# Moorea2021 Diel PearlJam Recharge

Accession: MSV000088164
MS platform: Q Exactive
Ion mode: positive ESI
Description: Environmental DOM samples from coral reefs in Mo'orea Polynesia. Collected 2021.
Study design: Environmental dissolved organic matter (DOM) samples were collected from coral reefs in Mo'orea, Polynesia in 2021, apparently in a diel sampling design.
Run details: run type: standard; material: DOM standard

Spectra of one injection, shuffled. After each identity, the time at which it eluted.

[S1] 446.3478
strong (>30%): 81.0701 [C6H9+] 93.0696 [C7H9+] 95.0855 [C7H11+] 107.0856 [C8H11+] 109.1013 [C8H13+] 121.1013 [C9H13+] 135.1171 [C10H15+] 186.1494 [C10H20NO2+] 319.2628 [C21H35O2+] 347.2586 [C22H35O3+ (C2H13NO3 lost)]
Call: Ion formula C24H48NO6+; adduct and structure open. (p = 0.99). Retention 11.2 min.

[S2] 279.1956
strong (>30%): 219.1745 [C15H23O+ (C2H4O2 lost)] 247.1695 [C16H23O2+ (CH4O lost)]
medium (5-30%): 95.0856 [C7H11+] 115.0391 145.1013 [C11H13+] 159.1170 [C12H15+] 201.1639 [C15H21+ (C2H6O3 lost)] 229.1590 [C16H21O+ (CH6O2 lost)] 247.1331 279.1958 [C17H27O3+ (precursor)]
Call: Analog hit: Methyl jasmonate | CCC=CCC1C(=O)CCC1CC(=O)OC | [M+H]+ | delta +54.0470 | +C4H6. (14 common, 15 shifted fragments) That gives C17H26O3 ([M+H]+). The link is tentative. Retention 10.4 min.

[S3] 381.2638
strong (>30%): 81.0702 [C6H9+] 83.0858 [C6H11+] 95.0856 [C7H11+] 105.0702 [C8H9+] 107.0856 [C8H11+] 109.1013 [C8H13+] 121.1014 [C9H13+] 123.1169 [C9H15+] 135.1171 [C10H15+] 317.2120 [C20H29O3+ (C2H8O2 lost)]
Call: Ion formula C22H37O5+; adduct and structure open. (p = 1.00). Retention 11.1 min.

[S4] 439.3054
strong (>30%): 95.0493 [C6H7O+] 109.1013 [C8H13+] 169.0862 [C9H13O3+]
medium (5-30%): 81.0701 [C6H9+] 93.0700 [C7H9+] 107.0857 [C8H11+] 109.0649 [C7H9O+] 137.0598 [C8H9O2+] 159.1169 [C12H15+] 193.1590 [C13H21O+]
Call: Likely formula C25H42O6 ([M+H]+, ion C25H43O6+). (p = 0.96). Retention 10.9 min.

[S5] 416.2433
strong (>30%): 95.0856 [C7H11+] 109.1013 [C8H13+] 121.1012 [C9H13+] 129.0546 [C6H9O3+] 135.1169 [C10H15+] 191.1795 [C14H23+] 317.2111 [C20H29O3+ (C4H5NO2 lost)] 349.2376 [C21H33O4+ (C3HNO lost)] 398.2332 [C24H32NO4+ (H2O lost)] 416.2437 [C24H34NO5+ (precursor)]
Call: Ion formula C24H34NO5+; adduct and structure open. (p = 0.99). Retention 10.4 min.

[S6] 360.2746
strong (>30%): 279.1957 [C17H27O3+ (C2H11NO2 lost)] 297.2063 [C17H29O4+ (C2H9NO lost)]
medium (5-30%): 81.0701 [C6H9+] 95.0856 [C7H11+] 109.1013 [C8H13+] 209.1902 [C14H25O+] 251.2008 [C16H27O2+] 261.1852 [C17H25O2+ (C2H13NO3 lost)] 283.2269 [C17H31O3+ (C2H7NO2 lost)] 311.2218 [C18H31O4+ (CH7NO lost)]
Call: Likely formula C19H34O5 ([M+NH4]+, ion C19H38NO5+). (p = 0.98). Retention 10.7 min.

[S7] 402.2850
strong (>30%): 303.1957 [C19H27O3+ (C2H13NO3 lost)] 335.2219 [C20H31O4+ (CH9NO2 lost)]
medium (5-30%): 95.0856 [C7H11+] 261.1851 275.2009 [C18H27O2+] 293.2114 [C18H29O3+] 321.2063 [C19H29O4+ (C2H11NO2 lost)]
weak (<5%): 95.0492 [C6H7O+] 279.1957 353.2323 [C20H33O5+ (CH7NO lost)]
Call: Likely formula C21H36O6 ([M+NH4]+, ion C21H40NO6+). (p = 0.99). Retention 10.5 min.

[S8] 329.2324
strong (>30%): 195.1745 [C13H23O+] 265.1800 [C16H25O3+ (C2H8O2 lost)] 283.1906 [C16H27O4+ (C2H6O lost)]
medium (5-30%): 81.0701 [C6H9+] 95.0856 [C7H11+] 109.1013 [C8H13+] 121.1013 [C9H13+] 135.1169 [C10H15+] 237.1852 [C15H25O2+ (C3H8O3 lost)] 247.1696 [C16H23O2+ (C2H10O3 lost)]
Call: Likely formula C18H32O5 ([M+H]+, ion C18H33O5+). (p = 0.89). Retention 10.5 min.

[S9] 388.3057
strong (>30%): 81.0701 [C6H9+] 95.0856 [C7H11+] 109.1013 [C8H13+] 123.1169 [C9H15+] 279.2321 [C18H31O2+] 289.2164 [C19H29O2+ (C2H13NO3 lost)] 293.2476 [C19H33O2+ (C2H9NO3 lost)] 307.2268 [C19H31O3+ (C2H11NO2 lost)] 321.2791 339.2528 [C20H35O4+ (CH7NO lost)]
Call: Likely formula C21H38O5 ([M+NH4]+, ion C21H42NO5+). (p = 0.96). Retention 10.8 min.

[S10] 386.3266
strong (>30%): 319.2636 [C21H35O2+ (CH9NO2 lost)] 337.2741 [C21H37O3+ (CH7NO lost)]
medium (5-30%): 81.0702 [C6H9+] 95.0856 [C7H11+] 109.1013 [C8H13+] 123.1171 [C9H15+] 149.1326 [C11H17+] 309.2792 [C20H37O2+ (C2H7NO2 lost)] 322.2462 351.2892 [C22H39O3+ (H2O + NH3 lost)]
Call: Ion formula C22H44NO4+; adduct and structure open. Class: Fatty Acyls. (p = 1.00). Retention 11.1 min.

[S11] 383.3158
strong (>30%): 81.0702 [C6H9+] 93.0701 [C7H9+] 95.0856 [C7H11+] 107.0857 [C8H11+] 109.1013 [C8H13+] 121.1014 [C9H13+] 135.1169 [C10H15+] 319.2629 [C21H35O2+ (C2H8O2 lost)] 333.2794 [C22H37O2+ (CH6O2 lost)] 351.2902 [C22H39O3+ (CH4O lost)]
Call: Likely formula C23H42O4 ([M+H]+, ion C23H43O4+). Class: Fatty Acyls. (p = 0.93). Retention 11.1 min.
Ranked candidates for C23H42O4 [M+H]+: dimethyl henicos-10-enedioate, COC(=O)CCCCCCCCC=CCCCCCCCCCC(=O)OC: 0.15 | not listed: 0.85

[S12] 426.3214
strong (>30%): 154.1227 [C9H16NO+] 186.1489 [C10H20NO2+]
medium (5-30%): 109.1012 [C8H13+] 172.9556 362.2695 [C22H36NO3+ (C2H8O2 lost)] 394.2954 [C23H40NO4+ (CH4O lost)]
weak (<5%): 95.0856 [C7H11+] 137.0962 163.1483 246.9926
Call: Likely formula C24H43NO5 ([M+H]+, ion C24H44NO5+). (p = 0.95). Retention 10.7 min.

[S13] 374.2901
strong (>30%): 293.2111 [C18H29O3+ (C2H11NO2 lost)] 311.2216 [C18H31O4+ (C2H9NO lost)]
medium (5-30%): 81.0700 [C6H9+] 95.0855 [C7H11+] 111.0440 [C6H7O2+] 121.1011 [C9H13+] 237.2213 [C16H29O+] 265.2162 [C17H29O2+] 275.2006 [C18H27O2+ (C2H13NO3 lost)] 325.2371 [C19H33O4+ (CH7NO lost)]
Call: Ion formula C20H40NO5+; adduct and structure open. (p = 1.00). Retention 10.9 min.

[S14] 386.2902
strong (>30%): 319.2271 [C20H31O3+ (CH9NO2 lost)] 337.2376 [C20H33O4+ (CH7NO lost)]
medium (5-30%): 81.0701 [C6H9+] 95.0856 [C7H11+] 111.0806 [C7H11O+] 121.1012 [C9H13+] 287.2005 [C19H27O2+ (C2H13NO3 lost)] 291.2320 [C19H31O2+ (C2H9NO3 lost)] 301.2164 [C20H29O2+ (CH11NO3 lost)] 305.2113 [C19H29O3+ (C2H11NO2 lost)]
Call: Ion formula C21H40NO5+; adduct and structure open. (p = 1.00). Retention 10.6 min.

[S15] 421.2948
strong (>30%): 81.0701 [C6H9+] 95.0493 [C6H7O+] 109.1013 [C8H13+] 123.1169 [C9H15+] 145.1013 [C11H13+] 151.1119 [C10H15O+] 159.1170 [C12H15+] 193.1590 [C13H21O+]
medium (5-30%): 93.0700 [C7H9+] 219.1384 [C14H19O2+]
Call: Ion formula C25H41O5+; adduct and structure open. Class: Prenol lipids. (p = 1.00). Retention 10.9 min.

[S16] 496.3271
strong (>30%): 81.0701 [C6H9+] 95.0857 [C7H11+] 107.0857 [C8H11+] 121.1013 [C9H13+] 161.1326 [C12H17+] 283.2421 [C21H31+] 343.2638 [C23H35O2+] 460.3062 [C27H42NO5+ (2 H2O lost)] 478.3168 [C27H44NO6+ (H2O lost)] 496.3279 [C27H46NO7+ (precursor)]
Call: Ion formula C27H46NO7+; adduct and structure open. (p = 0.98). Retention 10.9 min.

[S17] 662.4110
strong (>30%): 97.1014 [C7H13+] 117.0548 [C5H9O3+] 125.0963 [C8H13O+] 203.1279 [C10H19O4+] 443.2646 [C23H39O8+]
medium (5-30%): 83.0858 [C6H11+] 107.0856 [C8H11+] 135.0806 [C9H11O+] 153.0912 [C9H13O2+] 613.3605 [C32H53O11+ (CH7NO lost)]
Call: Likely formula C33H56O12 ([M+NH4]+, ion C33H60NO12+). (p = 0.97). Retention 11.0 min.
Ranked candidates for C33H56O12 [M+NH4]+: COC(=O)CCCCCCCC(=O)OCC(COC(=O)CCCCCCCC(=O)OC)OC(=O)CCCCCCCC(=O)OC (in silico): 0.17 | not listed: 0.83

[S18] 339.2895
strong (>30%): 95.0856 [C7H11+] 109.1013 [C8H13+] 121.1012 [C9H13+] 123.1169 [C9H15+] 137.0962 [C9H13O+] 149.1326 [C11H17+] 151.1482 [C11H19+] 321.2790 [C21H37O2+ (H2O lost)]
medium (5-30%): 81.0701 [C6H9+] 163.1482 [C12H19+]
Call: Ion formula C21H39O3+; adduct and structure open. (p = 0.99). Retention 10.8 min.

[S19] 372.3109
strong (>30%): 81.0701 [C6H9+] 95.0856 [C7H11+] 109.1013 [C8H13+] 123.1169 [C9H15+] 135.1169 [C10H15+] 163.1483 [C12H19+] 259.2423 [C19H31+] 277.2528 [C19H33O+ (C2H9NO3 lost)] 305.2475 [C20H33O2+ (CH9NO2 lost)] 323.2582 [C20H35O3+ (CH7NO lost)]
Call: Likely formula C21H38O4 ([M+NH4]+, ion C21H42NO4+). (p = 0.99). Retention 10.8 min.

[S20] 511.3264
strong (>30%): 109.1011 [C8H13+]
medium (5-30%): 81.0700 [C6H9+] 93.0698 [C7H9+] 95.0491 [C6H7O+] 107.0855 [C8H11+] 109.0649 [C7H9O+] 123.1167 [C9H15+] 137.0596 [C8H9O2+] 169.0859 [C9H13O3+] 193.1585 [C13H21O+]
Call: Ion formula C28H47O8+; adduct and structure open. (p = 0.99). Retention 10.8 min.

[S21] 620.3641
strong (>30%): 93.0700 [C7H9+] 95.0856 [C7H11+] 107.0856 [C8H11+] 109.1013 [C8H13+] 111.0442 [C6H7O2+] 111.0805 [C7H11O+] 125.0962 [C8H13O+] 143.0706 [C7H11O3+] 401.2153 443.2641 [C23H39O8+]
Call: Likely formula C30H50O12 ([M+NH4]+, ion C30H54NO12+). (p = 0.96). Retention 10.7 min.

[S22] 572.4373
strong (>30%): 89.0598 [C4H9O2+] 133.0860 [C6H13O3+]
medium (5-30%): 85.1014 [C6H13+] 87.0442 [C4H7O2+] 117.0911 [C6H13O2+] 177.1124 [C8H17O4+] 229.2165 [C14H29O2+] 273.2426 [C16H33O3+] 415.2550 [C18H39O10+] 555.4108 [C28H59O10+ (NH3 lost)]
Call: Likely formula C28H58O10 ([M+NH4]+, ion C28H62NO10+). Class: Organooxygen compounds. (p = 0.94). Retention 10.4 min.
Ranked candidates for C28H58O10 [M+NH4]+: CCCCCCCCCCOCCOCCOCCOCCOCCOCCOCCOCCOCCO: 0.46 | CC(C)CCCCCCCOCCOCCOCCOCCOCCOCCOCCOCCOCCO: 0.05 | not listed: 0.49

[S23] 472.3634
strong (>30%): 345.2793 [C23H37O2+] 391.2849 [C24H39O4+ (C2H11NO2 lost)]
medium (5-30%): 81.0702 [C6H9+] 95.0856 [C7H11+] 109.1013 [C8H13+] 121.1012 [C9H13+] 135.1169 [C10H15+] 373.2747 [C24H37O3+ (C2H13NO3 lost)] 405.2984 423.3116 [C25H43O5+ (CH7NO lost)]
Call: Likely formula C26H46O6 ([M+NH4]+, ion C26H50NO6+). (p = 0.98). Retention 11.0 min.

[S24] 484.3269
strong (>30%): 95.0856 [C7H11+] 109.1014 [C8H13+] 133.1013 [C10H13+] 137.0963 [C9H13O+] 157.0863 [C8H13O3+] 183.1019 [C10H15O3+] 209.1172 [C12H17O3+] 227.1278 [C12H19O4+] 399.2519 417.2608
Call: Likely formula C26H42O7 ([M+NH4]+, ion C26H46NO7+). (p = 0.98). Retention 11.0 min.

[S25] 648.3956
strong (>30%): 83.0858 [C6H11+] 97.1011 [C7H13+] 107.0857 [C8H11+] 111.0806 [C7H11O+] 125.0963 [C8H13O+] 131.0857 [C10H11+] 189.1123 [C9H17O4+] 203.1276 [C10H19O4+] 429.2492 [C22H37O8+] 443.2654 [C23H39O8+]
Call: Likely formula C32H54O12 ([M+NH4]+, ion C32H58NO12+). (p = 0.93). Retention 10.9 min.

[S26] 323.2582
strong (>30%): 81.0701 [C6H9+] 95.0857 [C7H11+] 101.0598 [C5H9O2+] 109.1013 [C8H13+] 263.2009 [C17H27O2+ (C3H8O lost)] 291.1961 291.2322 [C19H31O2+ (CH4O lost)] 305.2479 [C20H33O2+ (H2O lost)]
medium (5-30%): 129.0546 [C6H9O3+] 135.1168 [C10H15+]
Call: Ion formula C20H35O3+; adduct and structure open. (p = 1.00). Retention 11.1 min.

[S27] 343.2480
strong (>30%): 81.0701 [C6H9+] 83.0858 [C6H11+] 95.0857 [C7H11+] 107.0857 [C8H11+] 109.1013 [C8H13+] 121.1013 [C9H13+] 161.1327 [C12H17+] 261.1854 [C17H25O2+ (C2H10O3 lost)] 279.1961 [C17H27O3+ (C2H8O2 lost)] 297.2063 [C17H29O4+ (C2H6O lost)]
Call: Ion formula C19H35O5+; adduct and structure open. (p = 1.00). Retention 10.8 min.

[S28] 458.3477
strong (>30%): 95.0856 [C7H11+] 331.2635 [C22H35O2+] 359.2585 [C23H35O3+ (C2H13NO3 lost)] 377.2691 [C23H37O4+ (C2H11NO2 lost)] 391.2836 [C24H39O4+ (CH9NO2 lost)]
medium (5-30%): 81.0701 [C6H9+] 109.1013 [C8H13+] 121.1013 [C9H13+] 129.0547 [C6H9O3+] 341.2480 [C23H33O2+]
Call: Likely formula C25H44O6 ([M+NH4]+, ion C25H48NO6+). (p = 0.98). Retention 10.9 min.

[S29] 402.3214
strong (>30%): 303.2320 [C20H31O2+ (C2H13NO3 lost)] 321.2426 [C20H33O3+ (C2H11NO2 lost)] 353.2688 [C21H37O4+ (CH7NO lost)]
medium (5-30%): 81.0701 [C6H9+] 95.0856 [C7H11+] 109.1013 [C8H13+] 121.1012 [C9H13+] 135.1168 [C10H15+] 285.2215 [C20H29O+] 307.2632 [C20H35O2+ (C2H9NO3 lost)]
Call: Ion formula C22H44NO5+; adduct and structure open. (p = 1.00). Retention 11.0 min.

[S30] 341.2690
strong (>30%): 95.0856 [C7H11+] 291.2324 [C19H31O2+ (CH6O2 lost)]
medium (5-30%): 81.0702 [C6H9+] 109.1014 [C8H13+] 121.1012 [C9H13+] 133.1013 [C10H13+] 135.1169 [C10H15+] 263.2372 [C18H31O+ (C2H6O3 lost)] 309.2444 327.2534 [C19H35O4+ (CH2 lost)]
Call: Likely formula C20H36O4 ([M+H]+, ion C20H37O4+). (p = 0.83). Retention 11.1 min.

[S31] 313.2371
strong (>30%): 263.2007 [C17H27O2+ (CH6O2 lost)] 281.2113 [C17H29O3+ (CH4O lost)]
medium (5-30%): 81.0701 [C6H9+] 95.0856 [C7H11+] 107.0856 [C8H11+] 121.1012 [C9H13+] 135.1168 [C10H15+] 217.1953 [C16H25+ (C2H8O4 lost)] 245.1902 [C17H25O+ (CH8O3 lost)] 295.2274 [C18H31O3+ (H2O lost)]
Call: Likely formula C18H32O4 ([M+H]+, ion C18H33O4+). (p = 0.83). Retention 10.5 min.

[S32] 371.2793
strong (>30%): 81.0701 [C6H9+] 95.0856 [C7H11+] 109.1013 [C8H13+] 121.1012 [C9H13+] 279.2318 [C18H31O2+ (C3H8O3 lost)] 289.2160 [C19H29O2+ (C2H10O3 lost)] 307.2267 [C19H31O3+ (C2H8O2 lost)] 321.2436 [C20H33O3+ (CH6O2 lost)] 325.2379 [C19H33O4+ (C2H6O lost)]
medium (5-30%): 123.1168 [C9H15+]
Call: Ion formula C21H39O5+; adduct and structure open. Class: Fatty Acyls. (p = 1.00). Retention 11.0 min.

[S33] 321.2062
strong (>30%): 107.0856 [C8H11+] 125.0962 [C8H13O+] 163.0755 [C10H11O2+] 233.1539 [C15H21O2+ (C4H8O2 lost)] 289.1803 [C18H25O3+ (CH4O lost)]
medium (5-30%): 97.1013 [C7H13+] 109.1013 [C8H13+] 203.1278 [C10H19O4+] 219.1382 [C14H19O2+] 321.2066 [C19H29O4+ (precursor)]
Call: Likely formula C19H28O4 ([M+H]+, ion C19H29O4+). (p = 0.96). Retention 10.7 min.

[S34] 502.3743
strong (>30%): 89.0599 93.0700 [C7H9+] 95.0857 [C7H11+] 109.1013 [C8H13+] 121.0649 [C8H9O+] 133.0861 165.0913 [C10H13O2+] 275.2014 [C18H27O2+] 291.2321 359.2066 [C18H31O7+]
Call: Ion formula C27H52NO7+; adduct and structure open. (p = 1.00). Retention 10.8 min.
